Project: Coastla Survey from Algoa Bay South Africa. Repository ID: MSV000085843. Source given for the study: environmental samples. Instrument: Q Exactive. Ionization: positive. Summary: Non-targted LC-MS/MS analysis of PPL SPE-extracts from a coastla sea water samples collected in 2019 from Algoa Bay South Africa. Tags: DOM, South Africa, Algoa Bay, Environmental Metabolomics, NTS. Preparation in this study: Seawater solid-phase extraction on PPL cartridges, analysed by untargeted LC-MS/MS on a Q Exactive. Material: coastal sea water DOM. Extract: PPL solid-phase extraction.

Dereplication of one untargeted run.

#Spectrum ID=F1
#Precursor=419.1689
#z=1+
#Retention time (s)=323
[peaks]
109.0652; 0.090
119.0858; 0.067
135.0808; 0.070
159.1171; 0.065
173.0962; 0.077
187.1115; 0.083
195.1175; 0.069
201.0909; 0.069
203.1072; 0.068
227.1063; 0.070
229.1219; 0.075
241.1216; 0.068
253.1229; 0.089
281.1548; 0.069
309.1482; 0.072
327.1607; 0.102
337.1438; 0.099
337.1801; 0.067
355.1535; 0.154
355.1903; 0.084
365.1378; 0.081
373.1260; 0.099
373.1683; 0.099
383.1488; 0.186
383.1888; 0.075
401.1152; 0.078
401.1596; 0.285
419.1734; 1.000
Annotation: Fragment formulas: 401.1596 C22H25O7+, 383.1488 C22H23O6+. Composition C22H27O8+; not identified further. (p = 0.99)

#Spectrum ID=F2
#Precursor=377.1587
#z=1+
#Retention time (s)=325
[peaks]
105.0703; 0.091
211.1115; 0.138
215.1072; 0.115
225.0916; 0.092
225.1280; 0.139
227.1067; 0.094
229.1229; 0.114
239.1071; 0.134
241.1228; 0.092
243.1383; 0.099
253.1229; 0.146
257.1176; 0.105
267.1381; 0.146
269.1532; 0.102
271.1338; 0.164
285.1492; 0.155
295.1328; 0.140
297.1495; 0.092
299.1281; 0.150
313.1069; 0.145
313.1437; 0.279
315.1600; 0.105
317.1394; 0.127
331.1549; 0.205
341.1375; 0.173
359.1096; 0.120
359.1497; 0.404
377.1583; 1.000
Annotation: Composition C20H25O7+; not identified further. (p = 1.00)

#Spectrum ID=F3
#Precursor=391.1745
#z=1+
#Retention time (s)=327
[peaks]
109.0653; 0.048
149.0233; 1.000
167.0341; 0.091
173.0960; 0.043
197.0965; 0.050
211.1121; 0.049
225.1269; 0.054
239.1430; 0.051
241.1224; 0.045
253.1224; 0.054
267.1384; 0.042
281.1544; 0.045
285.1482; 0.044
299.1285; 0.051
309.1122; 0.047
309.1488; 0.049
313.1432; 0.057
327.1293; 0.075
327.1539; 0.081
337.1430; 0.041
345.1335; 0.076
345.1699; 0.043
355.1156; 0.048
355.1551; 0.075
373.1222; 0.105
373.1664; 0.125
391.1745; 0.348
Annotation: Likely formula C21H26O7 ([M+H]+, ion C21H27O7+). (p = 0.75).
Chance of each structure for C21H26O7 [M+H]+: 24% Salvinorin B, COC(=O)C1CC(O)C(=O)C2C1(C)CCC1C(=O)OC(c3ccoc3)CC12C | 10% C=C1CC23CC1(O)CCC2C12C=COC(O1)C(C)(C(=O)OC)C2C3C(=O)OC | 6% CCOC(=O)C1CC(O)CC2C1C1CC3(OC(c4ccoc4)CC23C)C(=O)O1 | 60% other

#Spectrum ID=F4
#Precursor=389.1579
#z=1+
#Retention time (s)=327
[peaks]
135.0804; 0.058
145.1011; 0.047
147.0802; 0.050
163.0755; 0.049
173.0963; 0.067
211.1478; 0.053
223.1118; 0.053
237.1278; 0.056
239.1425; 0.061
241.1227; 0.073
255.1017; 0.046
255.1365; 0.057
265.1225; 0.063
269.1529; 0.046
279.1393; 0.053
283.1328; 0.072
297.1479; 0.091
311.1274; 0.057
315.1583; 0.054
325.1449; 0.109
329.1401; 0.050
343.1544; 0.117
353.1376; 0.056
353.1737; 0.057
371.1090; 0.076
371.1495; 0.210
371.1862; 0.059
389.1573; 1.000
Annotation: Unknown.

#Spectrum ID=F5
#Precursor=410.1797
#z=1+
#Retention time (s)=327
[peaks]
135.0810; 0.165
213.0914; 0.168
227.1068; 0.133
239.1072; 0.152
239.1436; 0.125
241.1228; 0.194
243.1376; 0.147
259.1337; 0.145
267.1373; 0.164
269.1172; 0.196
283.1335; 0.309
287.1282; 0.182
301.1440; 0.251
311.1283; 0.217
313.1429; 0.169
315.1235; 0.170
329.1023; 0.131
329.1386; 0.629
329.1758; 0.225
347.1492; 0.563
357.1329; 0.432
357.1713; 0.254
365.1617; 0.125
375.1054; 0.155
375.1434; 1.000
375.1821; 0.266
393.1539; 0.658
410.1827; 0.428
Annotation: Likely formula C20H24O8 ([M+NH4]+, ion C20H28NO8+). (p = 0.91)

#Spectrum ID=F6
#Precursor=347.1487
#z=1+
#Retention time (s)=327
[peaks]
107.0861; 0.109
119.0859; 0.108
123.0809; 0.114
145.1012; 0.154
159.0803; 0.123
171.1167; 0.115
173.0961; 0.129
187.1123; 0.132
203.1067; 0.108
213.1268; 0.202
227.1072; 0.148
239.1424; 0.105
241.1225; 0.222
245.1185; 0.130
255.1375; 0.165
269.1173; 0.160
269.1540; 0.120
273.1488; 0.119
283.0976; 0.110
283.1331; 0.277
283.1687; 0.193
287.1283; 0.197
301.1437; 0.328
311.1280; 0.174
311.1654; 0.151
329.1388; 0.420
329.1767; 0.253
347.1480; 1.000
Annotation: Composition C19H23O6+; not identified further. (p = 1.00)

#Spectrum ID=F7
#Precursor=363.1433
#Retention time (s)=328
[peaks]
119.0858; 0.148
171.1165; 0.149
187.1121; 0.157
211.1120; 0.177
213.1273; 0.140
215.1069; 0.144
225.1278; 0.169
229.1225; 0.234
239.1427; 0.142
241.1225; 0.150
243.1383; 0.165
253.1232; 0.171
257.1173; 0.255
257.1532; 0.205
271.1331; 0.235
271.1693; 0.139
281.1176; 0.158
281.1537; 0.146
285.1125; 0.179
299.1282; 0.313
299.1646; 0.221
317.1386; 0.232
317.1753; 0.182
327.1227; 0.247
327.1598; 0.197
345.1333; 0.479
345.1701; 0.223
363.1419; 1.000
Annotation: Unassigned.

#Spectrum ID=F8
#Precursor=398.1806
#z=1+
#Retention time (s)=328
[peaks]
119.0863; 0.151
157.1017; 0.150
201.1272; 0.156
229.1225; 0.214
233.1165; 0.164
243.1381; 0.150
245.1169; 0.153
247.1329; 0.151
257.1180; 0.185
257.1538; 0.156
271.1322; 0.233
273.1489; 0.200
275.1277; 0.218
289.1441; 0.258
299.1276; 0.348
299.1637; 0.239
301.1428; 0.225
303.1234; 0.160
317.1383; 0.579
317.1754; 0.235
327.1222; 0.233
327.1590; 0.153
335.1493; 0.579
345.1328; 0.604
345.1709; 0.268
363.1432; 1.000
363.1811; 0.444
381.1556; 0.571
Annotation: Main product ions: 363.1432 C19H23O7+, 345.1328 C19H21O6+. Likely formula C19H24O8 ([M+NH4]+, ion C19H28NO8+). (p = 0.96)

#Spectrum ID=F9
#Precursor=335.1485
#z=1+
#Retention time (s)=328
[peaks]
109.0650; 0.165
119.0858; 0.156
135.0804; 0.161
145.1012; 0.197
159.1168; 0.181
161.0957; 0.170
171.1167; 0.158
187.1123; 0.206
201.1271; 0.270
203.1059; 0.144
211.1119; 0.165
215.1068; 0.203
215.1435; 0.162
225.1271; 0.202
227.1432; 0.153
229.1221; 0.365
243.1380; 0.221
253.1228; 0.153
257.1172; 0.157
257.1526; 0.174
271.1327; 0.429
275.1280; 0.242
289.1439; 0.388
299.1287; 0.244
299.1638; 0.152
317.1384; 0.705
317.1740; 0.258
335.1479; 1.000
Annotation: Peaks explained: 317.1384 C18H21O5+, 299.1287 C18H19O4+, 289.1439 C17H21O4+, 271.1327 C17H19O3+, 229.1221 C15H17O2+, 201.1271 C14H17O+. Composition C18H23O6+; not identified further. (p = 1.00)

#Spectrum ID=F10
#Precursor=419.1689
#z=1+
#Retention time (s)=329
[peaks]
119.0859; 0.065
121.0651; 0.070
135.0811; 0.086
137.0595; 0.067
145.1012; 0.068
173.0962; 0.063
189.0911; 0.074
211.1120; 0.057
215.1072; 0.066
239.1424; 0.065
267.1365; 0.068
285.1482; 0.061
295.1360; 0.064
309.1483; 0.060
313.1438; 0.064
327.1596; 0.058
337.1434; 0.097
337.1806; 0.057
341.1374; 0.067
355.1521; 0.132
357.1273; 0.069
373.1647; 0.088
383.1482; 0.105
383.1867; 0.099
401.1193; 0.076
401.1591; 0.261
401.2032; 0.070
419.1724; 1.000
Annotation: Composition C22H27O8+; not identified further. (p = 0.97)

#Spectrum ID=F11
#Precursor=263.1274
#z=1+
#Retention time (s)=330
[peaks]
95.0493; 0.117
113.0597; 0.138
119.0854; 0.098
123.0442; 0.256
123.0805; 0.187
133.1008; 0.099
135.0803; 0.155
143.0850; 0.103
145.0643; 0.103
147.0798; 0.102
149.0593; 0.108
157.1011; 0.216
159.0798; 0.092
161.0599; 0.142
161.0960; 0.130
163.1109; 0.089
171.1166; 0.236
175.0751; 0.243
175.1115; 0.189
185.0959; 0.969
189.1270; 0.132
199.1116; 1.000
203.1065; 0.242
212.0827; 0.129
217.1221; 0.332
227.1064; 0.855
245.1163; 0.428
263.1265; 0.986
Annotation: Unassigned.

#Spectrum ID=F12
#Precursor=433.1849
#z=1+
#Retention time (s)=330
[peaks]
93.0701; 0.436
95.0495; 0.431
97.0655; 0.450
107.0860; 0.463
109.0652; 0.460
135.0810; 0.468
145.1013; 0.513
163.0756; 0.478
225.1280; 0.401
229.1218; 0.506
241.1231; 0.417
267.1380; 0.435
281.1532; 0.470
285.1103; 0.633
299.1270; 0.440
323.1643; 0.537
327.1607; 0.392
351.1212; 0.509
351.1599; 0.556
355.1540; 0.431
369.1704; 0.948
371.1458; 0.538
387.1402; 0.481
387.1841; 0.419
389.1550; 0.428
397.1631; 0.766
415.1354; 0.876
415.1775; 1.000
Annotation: Composition C23H29O8+; not identified further. (p = 0.99)
